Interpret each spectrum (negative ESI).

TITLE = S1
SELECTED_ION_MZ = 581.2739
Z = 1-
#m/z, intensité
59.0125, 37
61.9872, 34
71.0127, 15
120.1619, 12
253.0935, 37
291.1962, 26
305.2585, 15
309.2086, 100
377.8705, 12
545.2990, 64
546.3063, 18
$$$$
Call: Composition C27H46ClO11-; not identified further. (p = 0.98). CE 27.5.
Fragment ions: 546.3063: C27H46O11-• | 545.2990: C27H45O11- loss of HCl | 309.2086: C18H29O4- | 291.1962: C18H27O3- | 253.0935: C9H17O8-

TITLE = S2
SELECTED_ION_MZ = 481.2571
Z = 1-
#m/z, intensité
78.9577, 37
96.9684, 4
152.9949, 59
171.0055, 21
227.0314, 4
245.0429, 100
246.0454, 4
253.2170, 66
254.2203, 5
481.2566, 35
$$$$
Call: lysophosphatidylglycerol; LPG 16:1; C22H43O9P; [M-H]-. CE 27.5.
Fragment ions: 481.2566: precursor | 253.2170: C16H29O2- | 245.0429: C6H14O8P-

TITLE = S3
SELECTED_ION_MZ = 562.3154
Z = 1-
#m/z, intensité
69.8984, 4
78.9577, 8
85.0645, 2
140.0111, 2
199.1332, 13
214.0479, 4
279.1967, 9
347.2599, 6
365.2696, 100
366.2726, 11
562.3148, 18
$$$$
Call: Likely formula C27H50NO9P ([M-H]-, ion C27H49NO9P-). Class: Glycerophospholipids. (p = 0.97). CE 27.5.
Fragment ions: 562.3148: precursor | 365.2696: C22H37O4- | 347.2599: C22H35O3- | 279.1967: C17H27O3-

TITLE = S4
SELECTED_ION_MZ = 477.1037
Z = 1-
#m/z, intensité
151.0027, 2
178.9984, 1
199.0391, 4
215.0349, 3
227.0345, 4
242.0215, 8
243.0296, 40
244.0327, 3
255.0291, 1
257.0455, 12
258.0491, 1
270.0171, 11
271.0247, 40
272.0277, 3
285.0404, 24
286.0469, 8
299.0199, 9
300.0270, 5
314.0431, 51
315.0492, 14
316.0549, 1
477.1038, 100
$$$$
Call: Neutral formula C22H22O12 ([M-H]-); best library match Isorhamnetin-3-O-glucoside, SMILES COc1cc(-c2oc3cc(O)cc(O)c3c(=O)c2OC2OC(CO)C(O)C(O)C2O)ccc1O. A positional isomer or stereoisomer could give the same spectrum. Compound class: Phenylpropanoids and polyketides > Flavonoids. CE 27.5.
Fragment ions: 477.1038: precursor | 314.0431: C16H10O7-• | 300.0270: C15H8O7-• | 285.0404: C15H9O6- | 257.0455: C14H9O5- | 243.0296: C13H7O5- | 227.0345: C13H7O4- | 215.0349: C12H7O4-

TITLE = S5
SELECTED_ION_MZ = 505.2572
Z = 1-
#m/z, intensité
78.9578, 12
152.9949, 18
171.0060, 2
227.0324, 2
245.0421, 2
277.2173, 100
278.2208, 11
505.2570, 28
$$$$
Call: lysophosphatidylglycerol; LPG 18:3; C24H43O9P; [M-H]-. CE 27.5.
Fragment ions: 505.2570: precursor | 277.2173: C18H29O2-

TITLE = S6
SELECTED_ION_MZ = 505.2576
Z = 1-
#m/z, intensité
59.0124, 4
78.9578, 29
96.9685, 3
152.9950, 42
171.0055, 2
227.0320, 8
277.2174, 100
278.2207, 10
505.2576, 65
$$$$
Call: Lipid: LPG 18:3 (C24H43O9P, [M-H]-). CE 27.5.
Fragment ions: 505.2576: precursor | 277.2174: C18H29O2- | 227.0320: C6H12O7P-

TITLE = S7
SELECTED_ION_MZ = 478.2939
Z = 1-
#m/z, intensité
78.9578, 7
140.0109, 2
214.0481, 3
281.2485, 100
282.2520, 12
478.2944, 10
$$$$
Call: Level 3: LPE 18:1 | C23H46NO7P | [M-H]-. CE 27.5.
Fragment ions: 478.2944: precursor | 281.2485: C18H33O2-

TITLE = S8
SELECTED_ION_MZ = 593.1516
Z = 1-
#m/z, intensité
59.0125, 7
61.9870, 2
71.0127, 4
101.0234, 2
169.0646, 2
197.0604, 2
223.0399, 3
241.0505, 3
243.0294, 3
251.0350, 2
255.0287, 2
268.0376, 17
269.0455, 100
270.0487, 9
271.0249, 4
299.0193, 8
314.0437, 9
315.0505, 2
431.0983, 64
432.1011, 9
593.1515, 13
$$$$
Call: Likely formula C27H30O15 ([M-H]-, ion C27H29O15-). (p = 0.98). CE 27.5.
Fragment ions: 593.1515: precursor | 431.0983: C21H19O10- | 269.0455: C15H9O5- | 268.0376: C15H8O5-•

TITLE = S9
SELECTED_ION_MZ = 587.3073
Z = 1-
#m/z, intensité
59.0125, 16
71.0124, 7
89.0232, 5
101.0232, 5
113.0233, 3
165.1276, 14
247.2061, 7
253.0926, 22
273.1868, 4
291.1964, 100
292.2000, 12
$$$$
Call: Composition C29H47O12-; not identified further. Class: Fatty Acyls. (p = 0.95). CE 27.5.
Structure candidates for C27H44O10 [M+CH3COO]-, most likely first: CCC=CCC1C(=O)C=CC1CCCCCCCC(=O)OCC(O)COC1OC(CO)C(O)C(O)C1O, p=0.14 | other, p=0.86
Fragment ions: 291.1964: C18H27O3- | 253.0926: C9H17O8- | 247.2061: C17H27O-

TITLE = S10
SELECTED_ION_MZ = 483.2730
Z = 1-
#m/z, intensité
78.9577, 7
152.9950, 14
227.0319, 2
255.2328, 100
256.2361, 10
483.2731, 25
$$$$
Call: lysophosphatidylglycerol; LPG 16:0; C22H45O9P; [M-H]-. CE 27.5.
Fragment ions: 483.2731: precursor | 255.2328: C16H31O2-

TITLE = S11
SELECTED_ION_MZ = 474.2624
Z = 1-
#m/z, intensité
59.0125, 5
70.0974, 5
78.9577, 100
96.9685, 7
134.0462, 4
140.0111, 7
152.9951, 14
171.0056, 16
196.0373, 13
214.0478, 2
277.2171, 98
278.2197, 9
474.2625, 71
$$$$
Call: [M-H]- of LPE 18:3, C23H42NO7P (rule-based lipid annotation). CE 27.5.
Fragment ions: 474.2625: precursor | 277.2171: C18H29O2- | 152.9951: C3H6O5P- | 140.0111: C2H7NO4P- | 134.0462: C4H8NO4-

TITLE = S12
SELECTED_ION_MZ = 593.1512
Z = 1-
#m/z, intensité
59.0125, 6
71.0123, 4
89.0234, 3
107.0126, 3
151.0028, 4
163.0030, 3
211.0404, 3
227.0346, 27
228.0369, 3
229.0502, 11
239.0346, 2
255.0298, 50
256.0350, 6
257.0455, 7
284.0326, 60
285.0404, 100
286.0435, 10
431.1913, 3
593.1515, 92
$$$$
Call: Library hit: kaempferol-3-O-rutinoside; C27H30O15; [M-H]-; CC1OC(OCC2OC(Oc3c(-c4ccc(O)cc4)oc4cc(O)cc(O)c4c3=O)C(O)C(O)C2O)C(O)C(O)C1O. Alternative with the same formula: Kaempferol-3-O-glucoside-3''-rhamnoside (CC1OC(OC2C(O)C(CO)OC(Oc3c(-c4ccc(O)cc4)oc4cc(O)cc(O)c4c3=O)C2O)C(O)C(O)C1O). Compound class: Flavonoids. CE 27.5.
Fragment ions: 593.1515: precursor | 285.0404: C15H9O6- | 284.0326: C15H8O6-• | 257.0455: C14H9O5- | 229.0502: C13H9O4- | 227.0346: C13H7O4- | 211.0404: C13H7O3-

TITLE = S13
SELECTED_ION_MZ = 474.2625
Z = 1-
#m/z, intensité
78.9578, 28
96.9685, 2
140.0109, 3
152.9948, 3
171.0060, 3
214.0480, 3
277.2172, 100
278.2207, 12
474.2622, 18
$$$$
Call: Fragments are those of a lysophosphatidylethanolamine. Mass fits LPE 18:3, C23H42NO7P, as [M-H]-. CE 27.5.
Fragment ions: 474.2622: precursor | 277.2172: C18H29O2-

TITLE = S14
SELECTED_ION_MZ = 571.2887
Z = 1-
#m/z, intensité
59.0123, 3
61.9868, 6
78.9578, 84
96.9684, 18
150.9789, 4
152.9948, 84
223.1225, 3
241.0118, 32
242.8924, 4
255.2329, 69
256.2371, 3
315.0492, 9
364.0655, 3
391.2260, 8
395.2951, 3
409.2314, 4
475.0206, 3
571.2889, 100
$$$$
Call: lysophosphatidylinositol; LPI 16:0; C25H49O12P; [M-H]-. CE 27.5.
Fragment ions: 571.2889: precursor | 391.2260: C19H36O6P- | 315.0492: C9H16O10P- | 255.2329: C16H31O2- | 241.0118: C6H10O8P-

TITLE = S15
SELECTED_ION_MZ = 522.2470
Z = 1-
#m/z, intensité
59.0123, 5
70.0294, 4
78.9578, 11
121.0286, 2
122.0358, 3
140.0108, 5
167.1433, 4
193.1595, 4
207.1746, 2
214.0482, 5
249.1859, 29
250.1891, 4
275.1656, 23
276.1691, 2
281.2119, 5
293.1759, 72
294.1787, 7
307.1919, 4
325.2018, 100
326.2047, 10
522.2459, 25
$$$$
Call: Likely formula C23H42NO10P ([M-H]-, ion C23H41NO10P-). Class: Glycerophospholipids. (p = 0.97). CE 27.5.
Fragment ions: 522.2459: precursor | 325.2018: C18H29O5- | 293.1759: C17H25O4- | 281.2119: C17H29O3- | 275.1656: C17H23O3- | 249.1859: C16H25O2- | 214.0482: C5H13NO6P- | 70.0294: C3H4NO-

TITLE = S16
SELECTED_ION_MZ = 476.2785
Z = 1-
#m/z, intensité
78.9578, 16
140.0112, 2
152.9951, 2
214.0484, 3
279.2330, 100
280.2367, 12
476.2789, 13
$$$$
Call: LPE 18:2, C23H44NO7P, [M-H]-; lysophosphatidylethanolamine by its class-specific fragments. The chain is known only by its carbons and double bonds. CE 27.5.
Fragment ions: 476.2789: precursor | 279.2330: C18H31O2-

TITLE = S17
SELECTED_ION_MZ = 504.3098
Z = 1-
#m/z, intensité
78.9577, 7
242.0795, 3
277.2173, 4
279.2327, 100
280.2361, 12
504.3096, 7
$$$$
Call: Likely formula C25H48NO7P ([M-H]-, ion C25H47NO7P-). Class: Glycerophospholipids. (p = 0.98). CE 27.5.
Structure candidates for C25H48NO7P [M-H]-, most likely first: CCCCCC=CCC=CCCCCCCCC(=O)OCC(O)COP(=O)(O)OCCN(C)C (in silico), p=0.13 | CCCCCC=CCC=CCCCCCCCC(=O)OC(CO)COP(=O)(O)OCCN(C)C, p=0.13 | other, p=0.74
Fragment ions: 504.3096: precursor | 279.2327: C18H31O2- | 277.2173: C18H29O2-

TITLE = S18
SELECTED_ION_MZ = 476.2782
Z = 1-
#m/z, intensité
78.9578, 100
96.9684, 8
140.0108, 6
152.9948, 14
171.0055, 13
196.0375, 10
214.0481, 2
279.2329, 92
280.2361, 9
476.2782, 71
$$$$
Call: Level 3: LPE 18:2 | C23H44NO7P | [M-H]-. CE 27.5.
Fragment ions: 476.2782: precursor | 279.2329: C18H31O2- | 196.0375: C5H11NO5P-

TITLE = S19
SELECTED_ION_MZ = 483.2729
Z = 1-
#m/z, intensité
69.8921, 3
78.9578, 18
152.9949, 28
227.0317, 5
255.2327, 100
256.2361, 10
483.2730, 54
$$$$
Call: LPG 16:0, C22H45O9P, [M-H]-; lysophosphatidylglycerol by its class-specific fragments. CE 27.5.
Fragment ions: 483.2730: precursor | 255.2327: C16H31O2-

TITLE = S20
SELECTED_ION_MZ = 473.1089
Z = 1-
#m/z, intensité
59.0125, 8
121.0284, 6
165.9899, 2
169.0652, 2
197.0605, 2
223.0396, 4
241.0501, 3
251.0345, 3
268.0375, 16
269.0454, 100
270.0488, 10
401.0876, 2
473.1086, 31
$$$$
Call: Likely formula C23H22O11 ([M-H]-, ion C23H21O11-). Class: Flavonoids. (p = 0.97). CE 27.5.
Fragment ions: 473.1086: precursor | 269.0454: C15H9O5- | 268.0375: C15H8O5-•

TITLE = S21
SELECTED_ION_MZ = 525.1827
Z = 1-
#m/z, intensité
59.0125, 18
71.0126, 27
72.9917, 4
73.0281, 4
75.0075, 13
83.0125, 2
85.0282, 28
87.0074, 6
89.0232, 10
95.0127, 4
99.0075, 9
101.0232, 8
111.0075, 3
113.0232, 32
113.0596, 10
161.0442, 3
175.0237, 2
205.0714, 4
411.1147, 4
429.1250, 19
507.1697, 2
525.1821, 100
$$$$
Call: Formula C21H25F3N8O5 ([M-H]-), rings plus double bonds: 12. No structure assigned. CE 27.5.
Fragment ions: 525.1821: precursor | 175.0237: C5H2F3N4- | 113.0232: C3H3N3O2-• | 95.0127: C3HN3O-• | 72.9917: F3O-

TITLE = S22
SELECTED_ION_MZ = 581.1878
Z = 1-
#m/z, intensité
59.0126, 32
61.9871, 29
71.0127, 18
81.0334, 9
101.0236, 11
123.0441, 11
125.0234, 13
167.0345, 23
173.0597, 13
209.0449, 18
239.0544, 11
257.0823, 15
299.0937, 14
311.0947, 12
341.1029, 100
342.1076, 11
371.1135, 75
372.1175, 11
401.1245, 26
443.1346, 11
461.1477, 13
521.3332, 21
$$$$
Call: Composition C27H33O14-; not identified further. Class: Linear 1,3-diarylpropanoids. (p = 1.00). CE 27.5.
Fragment ions: 443.1346: C23H23O9- | 401.1245: C21H21O8- | 371.1135: C20H19O7- | 341.1029: C19H17O6- | 299.0937: C17H15O5- | 257.0823: C15H13O4- | 209.0449: C10H9O5- | 167.0345: C8H7O4- | 101.0236: C4H5O3-

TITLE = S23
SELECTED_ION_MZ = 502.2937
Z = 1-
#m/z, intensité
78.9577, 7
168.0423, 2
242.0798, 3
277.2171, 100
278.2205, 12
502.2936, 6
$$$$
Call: Likely formula C25H46NO7P ([M-H]-, ion C25H45NO7P-). Class: Glycerophospholipids. (p = 0.99). CE 27.5.
Structure candidates for C25H46NO7P [M-H]-, most likely first: CCC=CCC=CCC=CCCCCCCCC(=O)OCC(O)COP(=O)(O)OCCN(C)C, p=0.43 | other, p=0.57
Fragment ions: 502.2936: precursor | 277.2171: C18H29O2-

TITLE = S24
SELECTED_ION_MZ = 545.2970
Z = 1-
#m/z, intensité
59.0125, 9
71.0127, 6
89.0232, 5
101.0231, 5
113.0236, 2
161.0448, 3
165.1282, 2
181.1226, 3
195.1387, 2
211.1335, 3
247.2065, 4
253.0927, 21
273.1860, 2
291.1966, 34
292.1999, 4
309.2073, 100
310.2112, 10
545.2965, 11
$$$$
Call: Composition C27H45O11-; not identified further. (p = 0.96). CE 27.5.
Fragment ions: 545.2965: precursor | 309.2073: C18H29O4- | 291.1966: C18H27O3- | 253.0927: C9H17O8-

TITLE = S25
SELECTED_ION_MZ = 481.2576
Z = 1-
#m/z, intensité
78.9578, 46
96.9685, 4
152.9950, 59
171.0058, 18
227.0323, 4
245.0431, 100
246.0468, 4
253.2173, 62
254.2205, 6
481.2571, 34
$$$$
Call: Level 3: LPG 16:1 | C22H43O9P | [M-H]-. CE 27.5.
Fragment ions: 481.2571: precursor | 253.2173: C16H29O2- | 245.0431: C6H14O8P- | 227.0323: C6H12O7P- | 171.0058: C3H8O6P-

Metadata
Organism listed for the study: Opuntia dillenii
Acquired on: Q Exactive
Study: Reference metabolome of Opuntia dillenii, several tissues, redundant spectra removed
